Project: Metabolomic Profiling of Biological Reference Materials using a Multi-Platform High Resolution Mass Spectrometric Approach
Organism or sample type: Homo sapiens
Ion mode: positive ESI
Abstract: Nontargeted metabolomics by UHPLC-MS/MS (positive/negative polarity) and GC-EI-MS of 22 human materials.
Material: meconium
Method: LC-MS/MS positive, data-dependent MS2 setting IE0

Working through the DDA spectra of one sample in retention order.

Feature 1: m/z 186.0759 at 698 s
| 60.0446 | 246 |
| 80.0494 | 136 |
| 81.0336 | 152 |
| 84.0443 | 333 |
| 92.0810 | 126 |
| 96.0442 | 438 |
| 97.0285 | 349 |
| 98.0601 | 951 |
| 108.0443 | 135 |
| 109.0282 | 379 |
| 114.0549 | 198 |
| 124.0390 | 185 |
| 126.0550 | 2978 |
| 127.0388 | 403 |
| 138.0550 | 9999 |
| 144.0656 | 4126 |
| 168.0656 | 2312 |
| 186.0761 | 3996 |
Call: The ion is C8H12NO4+. Confidence 1.00.
Annotated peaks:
186.0761 = precursor
168.0656 = C8H10NO3+ (loss of H2O)
144.0656 = C6H10NO3+ (loss of C2H2O)
138.0550 = C7H8NO2+ (loss of CH4O2)
127.0388 = C6H7O3+ (loss of C2H5NO)
126.0550 = C6H8NO2+ (loss of C2H4O2)
98.0601 = C5H8NO+ (loss of C3H4O3)
96.0442 = C5H6NO+ (loss of C3H6O3)

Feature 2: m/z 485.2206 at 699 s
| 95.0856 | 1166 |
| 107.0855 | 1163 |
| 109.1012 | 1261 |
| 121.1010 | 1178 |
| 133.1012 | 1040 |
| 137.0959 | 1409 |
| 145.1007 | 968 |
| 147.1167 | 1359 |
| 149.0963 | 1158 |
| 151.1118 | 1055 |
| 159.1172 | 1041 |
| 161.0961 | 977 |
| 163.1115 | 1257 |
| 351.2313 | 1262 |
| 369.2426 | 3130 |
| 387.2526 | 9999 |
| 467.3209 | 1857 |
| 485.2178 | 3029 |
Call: The ion is C24H37O8S+. Confidence 0.98.
Annotated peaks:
485.2178 = precursor
387.2526 = C24H35O4+ (loss of H2O4S)
163.1115 = C11H15O+
161.0961 = C11H13O+
159.1172 = C12H15+
151.1118 = C10H15O+
149.0963 = C10H13O+
147.1167 = C11H15+
145.1007 = C11H13+
137.0959 = C9H13O+
133.1012 = C10H13+
121.1010 = C9H13+
109.1012 = C8H13+
107.0855 = C8H11+
95.0856 = C7H11+

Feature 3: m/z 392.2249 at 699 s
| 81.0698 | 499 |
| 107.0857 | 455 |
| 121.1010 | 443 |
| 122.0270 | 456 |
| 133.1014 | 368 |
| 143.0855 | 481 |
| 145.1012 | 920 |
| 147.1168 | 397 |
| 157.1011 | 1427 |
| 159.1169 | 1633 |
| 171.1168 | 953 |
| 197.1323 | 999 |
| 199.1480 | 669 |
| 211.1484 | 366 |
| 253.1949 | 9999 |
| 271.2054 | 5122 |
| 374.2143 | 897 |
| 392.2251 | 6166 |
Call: Ion formula probably C22H34NO3S+. Confidence 0.69.
Annotated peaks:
392.2251 = precursor
374.2143 = C22H32NO2S+ (loss of H2O)
271.2054 = C19H27O+
253.1949 = C19H25+
199.1480 = C15H19+
197.1323 = C15H17+
171.1168 = C13H15+
159.1169 = C12H15+
157.1011 = C12H13+
145.1012 = C11H13+
143.0855 = C11H11+
122.0270 = C3H8NO2S+
121.1010 = C9H13+
107.0857 = C8H11+
81.0698 = C6H9+

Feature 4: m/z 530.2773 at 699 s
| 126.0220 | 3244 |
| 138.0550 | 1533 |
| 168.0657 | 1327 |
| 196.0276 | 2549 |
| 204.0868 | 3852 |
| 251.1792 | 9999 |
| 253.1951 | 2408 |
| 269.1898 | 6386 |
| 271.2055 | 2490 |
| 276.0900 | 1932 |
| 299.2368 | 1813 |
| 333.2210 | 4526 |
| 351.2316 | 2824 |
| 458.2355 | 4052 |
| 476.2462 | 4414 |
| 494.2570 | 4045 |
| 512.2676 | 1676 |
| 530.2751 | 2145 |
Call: C26H44NO8S+; most likely C26H43NO8S as [M+H]+. No structure assigned. Confidence 0.92.
Possible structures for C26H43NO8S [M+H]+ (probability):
16% CC(C=CC(=O)NCCS(=O)(=O)O)C1CCC2C3C(O)C(O)C4CC(O)CCC4(C)C3CC(O)C12C
6% CC(C(O)CC(=O)NCCS(=O)(=O)O)C1C=CC2C3C(O)CC4CC(O)CCC4(C)C3CC(O)C12C (in silico)
78% something else
Annotated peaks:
530.2751 = precursor
512.2676 = C26H42NO7S+ (loss of H2O)
494.2570 = C26H40NO6S+ (loss of 2 H2O)
476.2462 = C26H38NO5S+ (loss of 3 H2O)
458.2355 = C26H36NO4S+ (loss of H8O4)
351.2316 = C24H31O2+
333.2210 = C24H29O+
299.2368 = C21H31O+
276.0900 = C11H18NO5S+
271.2055 = C19H27O+
269.1898 = C19H25O+
253.1951 = C19H25+
251.1792 = C19H23+
204.0868 = C8H14NO5+
196.0276 = C5H10NO5S+
168.0657 = C8H10NO3+
138.0550 = C7H8NO2+
126.0220 = C2H8NO3S+

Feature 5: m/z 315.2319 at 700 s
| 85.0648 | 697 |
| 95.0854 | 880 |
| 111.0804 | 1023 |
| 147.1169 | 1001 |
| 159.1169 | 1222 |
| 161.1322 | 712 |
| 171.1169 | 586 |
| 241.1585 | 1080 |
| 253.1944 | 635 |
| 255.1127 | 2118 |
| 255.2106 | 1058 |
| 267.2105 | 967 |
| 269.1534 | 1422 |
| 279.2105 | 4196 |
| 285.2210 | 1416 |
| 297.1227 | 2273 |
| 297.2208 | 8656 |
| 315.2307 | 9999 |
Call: The ion is C21H31O2+. Confidence 1.00.
Annotated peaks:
315.2307 = precursor
297.2208 = C21H29O+ (loss of H2O)
285.2210 = C20H29O+ (loss of CH2O)
279.2105 = C21H27+ (loss of 2 H2O)
267.2105 = C20H27+ (loss of CH4O2)
255.2106 = C19H27+ (loss of C2H4O2)
253.1944 = C19H25+ (loss of C2H6O2)
241.1585 = C17H21O+ (loss of C4H10O)
171.1169 = C13H15+
161.1322 = C12H17+
159.1169 = C12H15+
147.1169 = C11H15+
111.0804 = C7H11O+
95.0854 = C7H11+
85.0648 = C5H9O+

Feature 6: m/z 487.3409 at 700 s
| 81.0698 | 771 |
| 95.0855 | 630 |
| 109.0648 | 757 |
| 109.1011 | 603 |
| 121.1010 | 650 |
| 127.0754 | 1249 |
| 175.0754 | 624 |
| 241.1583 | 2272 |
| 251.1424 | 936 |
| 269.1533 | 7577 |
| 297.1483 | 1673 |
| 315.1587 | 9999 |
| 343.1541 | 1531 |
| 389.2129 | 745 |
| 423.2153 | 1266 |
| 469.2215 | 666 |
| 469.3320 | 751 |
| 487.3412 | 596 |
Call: The ion is C30H47O5+. Confidence 1.00.
Annotated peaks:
487.3412 = precursor
469.3320 = C30H45O4+ (loss of H2O)
315.1587 = C19H23O4+
269.1533 = C18H21O2+
251.1424 = C18H19O+
241.1583 = C17H21O+
175.0754 = C11H11O2+
127.0754 = C7H11O2+
121.1010 = C9H13+
109.1011 = C8H13+
109.0648 = C7H9O+
95.0855 = C7H11+
81.0698 = C6H9+

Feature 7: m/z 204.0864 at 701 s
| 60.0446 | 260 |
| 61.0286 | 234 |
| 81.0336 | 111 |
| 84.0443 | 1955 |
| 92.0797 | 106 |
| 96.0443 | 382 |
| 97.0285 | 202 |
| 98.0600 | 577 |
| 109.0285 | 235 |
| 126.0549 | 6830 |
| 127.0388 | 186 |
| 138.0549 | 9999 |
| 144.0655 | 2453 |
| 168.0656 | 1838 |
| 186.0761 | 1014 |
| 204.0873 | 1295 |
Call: The ion is C8H14NO5+. Confidence 1.00.
Annotated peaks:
204.0873 = precursor
186.0761 = C8H12NO4+ (loss of H2O)
168.0656 = C8H10NO3+ (loss of 2 H2O)
144.0655 = C6H10NO3+ (loss of C2H4O2)
138.0549 = C7H8NO2+ (loss of CH6O3)
126.0549 = C6H8NO2+ (loss of C2H6O3)
98.0600 = C5H8NO+
84.0443 = C4H6NO+

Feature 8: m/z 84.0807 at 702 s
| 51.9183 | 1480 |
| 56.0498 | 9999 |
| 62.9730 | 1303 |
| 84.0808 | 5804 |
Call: The ion is C5H10N+. May be an in-source fragment. Confidence 1.00.
Annotated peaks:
84.0808 = precursor
56.0498 = C3H6N+ (loss of C2H4)
